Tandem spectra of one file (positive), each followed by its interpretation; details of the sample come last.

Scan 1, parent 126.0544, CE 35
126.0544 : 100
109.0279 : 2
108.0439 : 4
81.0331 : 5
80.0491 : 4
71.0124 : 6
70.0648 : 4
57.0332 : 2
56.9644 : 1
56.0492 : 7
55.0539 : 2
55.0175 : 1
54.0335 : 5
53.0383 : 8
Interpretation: Fragment formulas: 56.0492 C3H6N+, 53.0383 C4H5+. Likely formula C6H7NO2 ([M+H]+, ion C6H8NO2+). Elutes at 1.9 min.
Possible structures for C6H7NO2 [M+H]+ (probability): 0.06 2-methyl-4H-1,4-oxazepin-5-one, CC1=CNC(=O)C=CO1; 0.04 Cc1occc(=O)c1N (in silico); 0.03 Cc1c(N)occc1=O (in silico); 0.87 something else

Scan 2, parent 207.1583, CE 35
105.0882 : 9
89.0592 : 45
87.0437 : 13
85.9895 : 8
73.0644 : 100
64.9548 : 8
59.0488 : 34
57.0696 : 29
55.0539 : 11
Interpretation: Likely formula C10H22O4 ([M+H]+, ion C10H23O4+). Likely class: Organooxygen compounds. Elutes at 2.0 min.
Possible structures for C10H22O4 [M+H]+ (probability): 0.23 COCC(C)OCC(C)OCC(C)O; 0.05 3-[3-(3-methoxypropoxy)propoxy]propan-1-ol, COCCCOCCCOCCCO; 0.03 1-[1-(2-methoxypropoxy)propan-2-yloxy]propan-2-ol, COC(C)COCC(C)OCC(C)O; 0.69 something else

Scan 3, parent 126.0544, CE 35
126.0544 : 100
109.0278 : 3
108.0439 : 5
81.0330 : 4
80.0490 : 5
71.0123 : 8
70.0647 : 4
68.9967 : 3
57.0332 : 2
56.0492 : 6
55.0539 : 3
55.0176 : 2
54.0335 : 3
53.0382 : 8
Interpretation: Likely formula C6H7NO2 ([M+H]+, ion C6H8NO2+). Elutes at 2.0 min.
Possible structures for C6H7NO2 [M+H]+ (probability): 0.06 2-methyl-4H-1,4-oxazepin-5-one, CC1=CNC(=O)C=CO1; 0.04 Cc1occc(=O)c1N (in silico); 0.03 Cc1c(N)occc1=O (in silico); 0.87 something else

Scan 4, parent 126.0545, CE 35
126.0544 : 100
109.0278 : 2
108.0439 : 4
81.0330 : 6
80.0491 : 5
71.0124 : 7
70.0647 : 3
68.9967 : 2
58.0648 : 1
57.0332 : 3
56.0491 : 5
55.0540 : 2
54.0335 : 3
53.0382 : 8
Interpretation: Assigned ions: 71.0124 C3H3O2+, 53.0382 C4H5+. Likely formula C6H7NO2 ([M+H]+, ion C6H8NO2+). Elutes at 2.0 min.
Possible structures for C6H7NO2 [M+H]+ (probability): 0.06 2-methyl-4H-1,4-oxazepin-5-one, CC1=CNC(=O)C=CO1; 0.04 Cc1occc(=O)c1N (in silico); 0.03 Cc1c(N)occc1=O (in silico); 0.87 something else

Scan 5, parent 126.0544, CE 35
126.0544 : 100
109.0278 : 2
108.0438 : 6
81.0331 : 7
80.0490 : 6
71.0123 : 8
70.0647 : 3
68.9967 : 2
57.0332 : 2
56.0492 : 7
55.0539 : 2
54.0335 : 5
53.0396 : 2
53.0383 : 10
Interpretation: Likely formula C6H7NO2 ([M+H]+, ion C6H8NO2+). Elutes at 2.1 min.
Possible structures for C6H7NO2 [M+H]+ (probability): 0.06 2-methyl-4H-1,4-oxazepin-5-one, CC1=CNC(=O)C=CO1; 0.04 Cc1occc(=O)c1N (in silico); 0.03 Cc1c(N)occc1=O (in silico); 0.87 something else

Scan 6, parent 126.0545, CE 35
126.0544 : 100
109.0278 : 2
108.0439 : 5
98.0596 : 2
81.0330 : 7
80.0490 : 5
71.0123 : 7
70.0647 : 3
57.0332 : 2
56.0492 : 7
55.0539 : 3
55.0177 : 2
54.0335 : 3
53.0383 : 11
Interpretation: Likely formula C6H7NO2 ([M+H]+, ion C6H8NO2+). Elutes at 2.1 min.
Possible structures for C6H7NO2 [M+H]+ (probability): 0.06 2-methyl-4H-1,4-oxazepin-5-one, CC1=CNC(=O)C=CO1; 0.04 Cc1occc(=O)c1N (in silico); 0.03 Cc1c(N)occc1=O (in silico); 0.87 something else

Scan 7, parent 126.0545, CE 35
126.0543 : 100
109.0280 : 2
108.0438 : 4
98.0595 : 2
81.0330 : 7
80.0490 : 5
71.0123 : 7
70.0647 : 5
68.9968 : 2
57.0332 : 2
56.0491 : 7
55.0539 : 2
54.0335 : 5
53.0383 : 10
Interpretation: Likely formula C6H7NO2 ([M+H]+, ion C6H8NO2+). Elutes at 2.2 min.
Possible structures for C6H7NO2 [M+H]+ (probability): 0.06 2-methyl-4H-1,4-oxazepin-5-one, CC1=CNC(=O)C=CO1; 0.04 Cc1occc(=O)c1N (in silico); 0.03 Cc1c(N)occc1=O (in silico); 0.87 something else

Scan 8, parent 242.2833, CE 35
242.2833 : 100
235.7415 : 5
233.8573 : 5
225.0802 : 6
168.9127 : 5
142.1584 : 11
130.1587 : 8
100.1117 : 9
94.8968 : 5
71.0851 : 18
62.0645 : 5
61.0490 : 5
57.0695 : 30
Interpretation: Fragment formulas: 142.1584 C9H20N+, 71.0851 C5H11+, 57.0695 C4H9+. Composition C16H36N+; not identified further. Elutes at 2.2 min.

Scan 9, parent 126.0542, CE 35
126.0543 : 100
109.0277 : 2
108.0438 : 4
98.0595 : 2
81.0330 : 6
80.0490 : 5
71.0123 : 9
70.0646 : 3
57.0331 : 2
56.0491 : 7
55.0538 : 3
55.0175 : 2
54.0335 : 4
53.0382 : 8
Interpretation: Likely formula C6H7NO2 ([M+H]+, ion C6H8NO2+). Elutes at 2.2 min.
Possible structures for C6H7NO2 [M+H]+ (probability): 0.06 2-methyl-4H-1,4-oxazepin-5-one, CC1=CNC(=O)C=CO1; 0.04 Cc1occc(=O)c1N (in silico); 0.03 Cc1c(N)occc1=O (in silico); 0.87 something else

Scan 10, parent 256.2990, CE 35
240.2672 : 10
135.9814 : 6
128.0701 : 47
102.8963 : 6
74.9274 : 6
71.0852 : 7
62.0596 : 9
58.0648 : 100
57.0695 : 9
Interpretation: Composition C17H38N+; not identified further. Likely class: Organonitrogen compounds. Elutes at 2.3 min.
Possible structures (probability): 0.25 Trimethyltetradecylammonium, CCCCCCCCCCCCCC[N+](C)(C)C as [M]+; 0.03 N,N-dimethylpentadecan-1-amine, CCCCCCCCCCCCCCCN(C)C as [M+H]+; 0.72 something else

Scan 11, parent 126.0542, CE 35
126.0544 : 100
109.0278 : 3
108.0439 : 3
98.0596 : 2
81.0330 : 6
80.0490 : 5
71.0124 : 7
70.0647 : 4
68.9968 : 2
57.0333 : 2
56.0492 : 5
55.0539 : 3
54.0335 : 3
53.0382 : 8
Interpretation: Fragment formulas: 81.0330 C5H5O+, 71.0124 C3H3O2+, 56.0492 C3H6N+, 53.0382 C4H5+. Likely formula C6H7NO2 ([M+H]+, ion C6H8NO2+). Elutes at 2.3 min.
Possible structures for C6H7NO2 [M+H]+ (probability): 0.06 2-methyl-4H-1,4-oxazepin-5-one, CC1=CNC(=O)C=CO1; 0.04 Cc1occc(=O)c1N (in silico); 0.03 Cc1c(N)occc1=O (in silico); 0.87 something else

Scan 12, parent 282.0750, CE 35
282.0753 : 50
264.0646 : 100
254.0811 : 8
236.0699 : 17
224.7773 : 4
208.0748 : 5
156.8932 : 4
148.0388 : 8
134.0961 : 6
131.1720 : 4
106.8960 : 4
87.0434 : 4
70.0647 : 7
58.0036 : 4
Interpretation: Likely formula C16H11NO4 ([M+H]+, ion C16H12NO4+). Elutes at 2.3 min.

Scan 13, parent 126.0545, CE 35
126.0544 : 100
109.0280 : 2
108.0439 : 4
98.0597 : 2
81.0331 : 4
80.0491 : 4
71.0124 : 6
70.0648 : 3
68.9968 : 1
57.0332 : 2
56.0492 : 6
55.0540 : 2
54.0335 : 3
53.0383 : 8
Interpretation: Likely formula C6H7NO2 ([M+H]+, ion C6H8NO2+). Elutes at 2.4 min.
Possible structures for C6H7NO2 [M+H]+ (probability): 0.06 2-methyl-4H-1,4-oxazepin-5-one, CC1=CNC(=O)C=CO1; 0.04 Cc1occc(=O)c1N (in silico); 0.03 Cc1c(N)occc1=O (in silico); 0.87 something else

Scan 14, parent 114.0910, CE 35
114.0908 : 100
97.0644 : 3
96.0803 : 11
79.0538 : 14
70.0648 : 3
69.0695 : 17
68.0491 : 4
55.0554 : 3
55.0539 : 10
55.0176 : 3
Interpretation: Composition C6H12NO+; not identified further. Elutes at 2.4 min.

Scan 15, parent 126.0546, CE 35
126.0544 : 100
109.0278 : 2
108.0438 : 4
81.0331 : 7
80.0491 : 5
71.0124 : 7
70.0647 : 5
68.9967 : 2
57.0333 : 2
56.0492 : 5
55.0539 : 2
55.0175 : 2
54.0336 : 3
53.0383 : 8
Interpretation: Likely formula C6H7NO2 ([M+H]+, ion C6H8NO2+). Elutes at 2.4 min.
Possible structures for C6H7NO2 [M+H]+ (probability): 0.06 2-methyl-4H-1,4-oxazepin-5-one, CC1=CNC(=O)C=CO1; 0.04 Cc1occc(=O)c1N (in silico); 0.03 Cc1c(N)occc1=O (in silico); 0.87 something else

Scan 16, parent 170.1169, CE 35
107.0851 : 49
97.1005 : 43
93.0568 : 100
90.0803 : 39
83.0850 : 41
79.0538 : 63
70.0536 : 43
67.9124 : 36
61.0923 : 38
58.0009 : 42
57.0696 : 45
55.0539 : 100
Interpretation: Fragments: 107.0851 C8H11+, 79.0538 C6H7+, 57.0696 C4H9+, 55.0539 C4H7+. Composition C9H16NO2+; not identified further. Elutes at 2.4 min.

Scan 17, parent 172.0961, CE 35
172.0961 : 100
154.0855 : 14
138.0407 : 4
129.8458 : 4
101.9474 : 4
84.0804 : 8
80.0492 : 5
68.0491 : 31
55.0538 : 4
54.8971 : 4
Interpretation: Composition C8H14NO3+; not identified further. Elutes at 2.4 min.
Possible structures for C8H13NO3 [M+H]+ (probability): 0.09 COC(=O)C1CC2NC1CC2O; 0.05 2-(hydroxymethyl)-3-oxa-6-azatricyclo[4.3.0.02,4]nonan-9-ol, OCC12OC1CN1CCC(O)C12 (in silico); 0.86 something else

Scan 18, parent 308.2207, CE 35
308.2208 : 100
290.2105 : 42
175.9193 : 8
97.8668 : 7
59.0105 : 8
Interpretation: Composition C18H30NO3+; not identified further. Elutes at 2.5 min.
Possible structures for C18H29NO3 [M+H]+ (probability): 0.28 O=C(O)CC1(CN2CC3(CCCCC3)CC2=O)CCCCC1; 0.72 something else

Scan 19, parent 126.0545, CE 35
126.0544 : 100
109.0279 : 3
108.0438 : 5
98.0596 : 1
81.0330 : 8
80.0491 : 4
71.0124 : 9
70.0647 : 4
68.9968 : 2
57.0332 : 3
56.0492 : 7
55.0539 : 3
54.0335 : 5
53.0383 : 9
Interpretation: Main product ions: 71.0124 C3H3O2+, 53.0383 C4H5+. Likely formula C6H7NO2 ([M+H]+, ion C6H8NO2+). Elutes at 2.5 min.
Possible structures for C6H7NO2 [M+H]+ (probability): 0.06 2-methyl-4H-1,4-oxazepin-5-one, CC1=CNC(=O)C=CO1; 0.04 Cc1occc(=O)c1N (in silico); 0.03 Cc1c(N)occc1=O (in silico); 0.87 something else

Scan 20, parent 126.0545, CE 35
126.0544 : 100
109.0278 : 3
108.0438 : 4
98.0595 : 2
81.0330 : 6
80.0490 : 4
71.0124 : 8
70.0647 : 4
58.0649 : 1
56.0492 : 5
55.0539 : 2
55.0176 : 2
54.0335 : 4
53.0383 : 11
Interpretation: Likely formula C6H7NO2 ([M+H]+, ion C6H8NO2+). Elutes at 2.5 min.
Possible structures for C6H7NO2 [M+H]+ (probability): 0.06 2-methyl-4H-1,4-oxazepin-5-one, CC1=CNC(=O)C=CO1; 0.04 Cc1occc(=O)c1N (in silico); 0.03 Cc1c(N)occc1=O (in silico); 0.87 something else

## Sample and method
Source: Homo sapiens
Instrument: Obitrap ID-X Tribrid
Material: tibial bone
Clinical group: deceased body donor
Decomposition stage: Skeletonised
Method: HILIC, positive ESI, metabolomics
Time: 219 days post-mortem
Project: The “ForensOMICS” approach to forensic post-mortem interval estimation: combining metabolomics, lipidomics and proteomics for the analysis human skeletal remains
